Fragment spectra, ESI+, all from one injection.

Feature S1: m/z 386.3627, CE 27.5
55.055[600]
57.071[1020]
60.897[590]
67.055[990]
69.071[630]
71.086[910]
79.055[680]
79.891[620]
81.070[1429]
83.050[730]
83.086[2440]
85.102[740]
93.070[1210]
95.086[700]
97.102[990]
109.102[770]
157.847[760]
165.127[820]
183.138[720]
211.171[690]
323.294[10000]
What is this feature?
The ion is C23H48NO3+. Estimated probability 0.99.
Fragment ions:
  55.055 C4H7+
  57.071 C4H9+
  67.055 C5H7+
  69.071 C5H9+
  71.086 C5H11+
  79.055 C6H7+
  81.070 C6H9+
  83.050 C5H7O+
  83.086 C6H11+
  85.102 C6H13+
  93.070 C7H9+
  95.086 C7H11+
  97.102 C7H13+
  109.102 C8H13+
  165.127 C11H17O+
  183.138 C11H19O2+
  323.294 C21H39O2+ loss of C2H9NO

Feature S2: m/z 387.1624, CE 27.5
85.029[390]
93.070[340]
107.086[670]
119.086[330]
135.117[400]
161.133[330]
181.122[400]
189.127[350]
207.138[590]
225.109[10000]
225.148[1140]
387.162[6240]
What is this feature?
C16H28NaO9+; most likely C16H28O9 as [M+Na]+. No structure assigned. Estimated probability 0.93.
Fragment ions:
  107.086 C8H11+
  135.117 C10H15+
  181.122 C11H17O2+
  207.138 C13H19O2+ loss of C3H9NaO7
  225.109 C10H18NaO4+ loss of C6H10O5
  225.148 C13H21O3+ loss of C3H7NaO6
  387.162 C16H28NaO9+ precursor

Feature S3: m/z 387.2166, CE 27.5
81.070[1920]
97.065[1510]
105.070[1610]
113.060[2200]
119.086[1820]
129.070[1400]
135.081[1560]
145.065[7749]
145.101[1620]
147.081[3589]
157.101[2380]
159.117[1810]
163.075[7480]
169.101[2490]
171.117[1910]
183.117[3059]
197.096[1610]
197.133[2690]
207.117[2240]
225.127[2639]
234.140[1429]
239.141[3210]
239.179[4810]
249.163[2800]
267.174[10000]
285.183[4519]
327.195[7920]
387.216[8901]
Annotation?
The ion is C23H31O5+. Estimated probability 1.00.
Candidates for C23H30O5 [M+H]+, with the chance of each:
  0.15 CC(=O)OC1=CC2C3CC=C4CC(OC(C)=O)CCC4(C)C3CCC2(C)C1=O
  0.85 not listed
Fragment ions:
  81.070 C6H9+
  97.065 C6H9O+
  105.070 C8H9+
  113.060 C6H9O2+
  119.086 C9H11+
  129.070 C10H9+
  135.081 C9H11O+
  145.065 C10H9O+
  145.101 C11H13+
  147.081 C10H11O+
  157.101 C12H13+
  159.117 C12H15+
  163.075 C10H11O2+
  169.101 C13H13+
  171.117 C13H15+
  183.117 C14H15+
  197.096 C14H13O+ loss of C9H18O4
  197.133 C15H17+ loss of C8H14O5
  207.117 C16H15+ loss of C7H16O5
  225.127 C16H17O+ loss of C7H14O4
  234.140 C18H18+•
  249.163 C19H21+ loss of C4H10O5
  267.174 C19H23O+ loss of C4H8O4
  327.195 C21H27O3+ loss of C2H4O2
  387.216 C23H31O5+ precursor

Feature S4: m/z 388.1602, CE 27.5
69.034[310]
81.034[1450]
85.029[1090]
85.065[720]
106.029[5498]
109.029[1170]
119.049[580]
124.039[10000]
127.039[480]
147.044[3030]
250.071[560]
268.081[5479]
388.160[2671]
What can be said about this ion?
C17H26NO9+; most likely C17H25NO9 as [M+H]+. No structure assigned. Estimated probability 0.95.
Fragment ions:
  81.034 C5H5O+
  85.029 C4H5O2+
  85.065 C5H9O+
  106.029 C6H4NO+
  109.029 C6H5O2+
  119.049 C8H7O+
  124.039 C6H6NO2+
  127.039 C6H7O3+
  147.044 C9H7O2+
  268.081 C12H14NO6+ loss of C5H12O3
  388.160 C17H26NO9+ precursor

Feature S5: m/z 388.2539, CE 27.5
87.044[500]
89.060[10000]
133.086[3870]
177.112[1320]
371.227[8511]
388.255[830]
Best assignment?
Best structure, with high confidence: Octaethylene glycol, OCCOCCOCCOCCOCCOCCOCCOCCO (C16H34O9, [M+NH4]+). Estimated probability 0.92.
Candidates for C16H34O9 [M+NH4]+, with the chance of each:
  0.92 Octaethylene glycol, OCCOCCOCCOCCOCCOCCOCCOCCO
  0.08 not listed
Fragment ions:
  87.044 C4H7O2+
  89.060 C4H9O2+
  133.086 C6H13O3+
  177.112 C8H17O4+
  371.227 C16H35O9+ loss of NH3
  388.255 C16H38NO9+ precursor

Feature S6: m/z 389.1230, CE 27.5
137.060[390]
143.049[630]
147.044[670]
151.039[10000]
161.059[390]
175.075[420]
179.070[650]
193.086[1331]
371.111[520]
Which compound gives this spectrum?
C20H21O8+; most likely C20H20O8 as [M+H]+. No structure assigned. Estimated probability 0.80.
Candidates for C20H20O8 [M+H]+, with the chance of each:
  0.31 COc1cc(CC2(O)C(=O)OCC2C(=O)c2ccc(O)c(OC)c2)ccc1O
  0.03 COc1cc(C(=O)OCC=CCOC(=O)c2ccc(O)c(OC)c2)ccc1O
  0.66 not listed
Fragment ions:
  143.049 C10H7O+
  147.044 C9H7O2+
  151.039 C8H7O3+
  175.075 C11H11O2+
  179.070 C10H11O3+
  193.086 C11H13O3+ loss of C9H8O5

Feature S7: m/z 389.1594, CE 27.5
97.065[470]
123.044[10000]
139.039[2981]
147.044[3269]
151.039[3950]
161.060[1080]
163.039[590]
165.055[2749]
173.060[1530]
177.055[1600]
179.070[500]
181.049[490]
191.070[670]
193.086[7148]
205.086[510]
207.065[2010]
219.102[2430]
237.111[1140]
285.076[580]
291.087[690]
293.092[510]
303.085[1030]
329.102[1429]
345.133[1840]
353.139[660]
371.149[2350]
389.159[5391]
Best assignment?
The ion is C21H25O7+. Estimated probability 0.98.
Fragment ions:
  97.065 C6H9O+
  123.044 C7H7O2+
  139.039 C7H7O3+
  147.044 C9H7O2+
  151.039 C8H7O3+
  161.060 C10H9O2+
  163.039 C9H7O3+
  165.055 C9H9O3+
  173.060 C11H9O2+
  177.055 C10H9O3+
  179.070 C10H11O3+
  181.049 C9H9O4+
  191.070 C11H11O3+ loss of C10H14O4
  193.086 C11H13O3+ loss of C10H12O4
  205.086 C12H13O3+ loss of C9H12O4
  207.065 C11H11O4+ loss of C10H14O3
  219.102 C13H15O3+ loss of C8H10O4
  285.076 C16H13O5+ loss of C5H12O2
  291.087 C15H15O6+ loss of C6H10O
  329.102 C18H17O6+ loss of C3H8O
  345.133 C19H21O6+ loss of C2H4O
  353.139 C21H21O5+ loss of 2 H2O
  371.149 C21H23O6+ loss of H2O
  389.159 C21H25O7+ precursor

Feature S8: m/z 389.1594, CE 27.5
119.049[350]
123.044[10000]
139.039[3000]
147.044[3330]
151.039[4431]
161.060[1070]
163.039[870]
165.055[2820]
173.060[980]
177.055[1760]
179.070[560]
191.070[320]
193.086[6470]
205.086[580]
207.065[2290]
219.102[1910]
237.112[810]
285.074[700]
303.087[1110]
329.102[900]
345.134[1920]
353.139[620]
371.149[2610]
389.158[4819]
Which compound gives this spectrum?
The ion is C21H25O7+. Estimated probability 0.98.
Fragment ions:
  123.044 C7H7O2+
  139.039 C7H7O3+
  147.044 C9H7O2+
  151.039 C8H7O3+
  161.060 C10H9O2+
  163.039 C9H7O3+
  165.055 C9H9O3+
  173.060 C11H9O2+
  177.055 C10H9O3+
  179.070 C10H11O3+
  193.086 C11H13O3+ loss of C10H12O4
  205.086 C12H13O3+ loss of C9H12O4
  207.065 C11H11O4+ loss of C10H14O3
  219.102 C13H15O3+ loss of C8H10O4
  237.112 C13H17O4+ loss of C8H8O3
  303.087 C16H15O6+ loss of C5H10O
  329.102 C18H17O6+ loss of C3H8O
  345.134 C19H21O6+ loss of C2H4O
  353.139 C21H21O5+ loss of 2 H2O
  371.149 C21H23O6+ loss of H2O
  389.158 C21H25O7+ precursor

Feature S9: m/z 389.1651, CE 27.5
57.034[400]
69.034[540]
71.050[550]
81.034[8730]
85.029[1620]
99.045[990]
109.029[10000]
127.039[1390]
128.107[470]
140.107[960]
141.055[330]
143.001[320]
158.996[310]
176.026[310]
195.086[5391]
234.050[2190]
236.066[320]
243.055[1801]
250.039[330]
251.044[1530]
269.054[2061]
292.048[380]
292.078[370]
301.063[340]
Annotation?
The ion is C14H29O12+. Likely class: Organooxygen compounds. Estimated probability 1.00.
Fragment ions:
  57.034 C3H5O+
  69.034 C4H5O+
  71.050 C4H7O+
  81.034 C5H5O+
  85.029 C4H5O2+
  99.045 C5H7O2+
  109.029 C6H5O2+
  127.039 C6H7O3+
  195.086 C7H15O6+ loss of C7H14O6

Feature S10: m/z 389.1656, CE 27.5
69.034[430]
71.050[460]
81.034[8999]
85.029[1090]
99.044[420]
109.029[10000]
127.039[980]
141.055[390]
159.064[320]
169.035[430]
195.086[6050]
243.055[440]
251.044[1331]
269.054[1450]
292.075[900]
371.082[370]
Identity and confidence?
The ion is C14H29O12+. Likely class: Organooxygen compounds. Estimated probability 1.00.
Fragment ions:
  69.034 C4H5O+
  71.050 C4H7O+
  81.034 C5H5O+
  85.029 C4H5O2+
  99.044 C5H7O2+
  109.029 C6H5O2+
  127.039 C6H7O3+
  169.035 C4H9O7+
  195.086 C7H15O6+ loss of C7H14O6

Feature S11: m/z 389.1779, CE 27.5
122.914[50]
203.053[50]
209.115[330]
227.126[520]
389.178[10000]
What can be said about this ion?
C16H30NaO9+; most likely C16H30O9 as [M+Na]+. No structure assigned. Estimated probability 1.00.
Fragment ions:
  203.053 C6H12NaO6+ loss of C10H18O3
  209.115 C10H18NaO3+ loss of C6H12O6
  227.126 C10H20NaO4+ loss of C6H10O5
  389.178 C16H30NaO9+ precursor

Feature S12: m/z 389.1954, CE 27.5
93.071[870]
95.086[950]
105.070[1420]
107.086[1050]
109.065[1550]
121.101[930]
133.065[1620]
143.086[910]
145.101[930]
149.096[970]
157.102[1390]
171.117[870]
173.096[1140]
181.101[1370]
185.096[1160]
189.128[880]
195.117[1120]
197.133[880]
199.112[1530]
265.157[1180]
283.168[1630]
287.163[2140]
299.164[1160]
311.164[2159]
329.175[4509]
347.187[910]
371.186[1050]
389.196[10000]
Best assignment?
The ion is C22H29O6+. Estimated probability 0.98.
Fragment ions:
  93.071 C7H9+
  95.086 C7H11+
  105.070 C8H9+
  107.086 C8H11+
  109.065 C7H9O+
  121.101 C9H13+
  133.065 C9H9O+
  143.086 C11H11+
  145.101 C11H13+
  149.096 C10H13O+
  157.102 C12H13+
  171.117 C13H15+
  173.096 C12H13O+
  181.101 C14H13+
  185.096 C13H13O+
  189.128 C13H17O+
  195.117 C15H15+ loss of C7H14O6
  197.133 C15H17+ loss of C7H12O6
  199.112 C14H15O+ loss of C8H14O5
  299.164 C19H23O3+ loss of C3H6O3
  311.164 C20H23O3+ loss of C2H6O3
  329.175 C20H25O4+ loss of C2H4O2
  347.187 C20H27O5+ loss of C2H2O
  371.186 C22H27O5+ loss of H2O
  389.196 C22H29O6+ precursor

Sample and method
Organism listed for the study: Taxus wallichiana var. chinensis
Acquired on: Q Exactive
Dataset: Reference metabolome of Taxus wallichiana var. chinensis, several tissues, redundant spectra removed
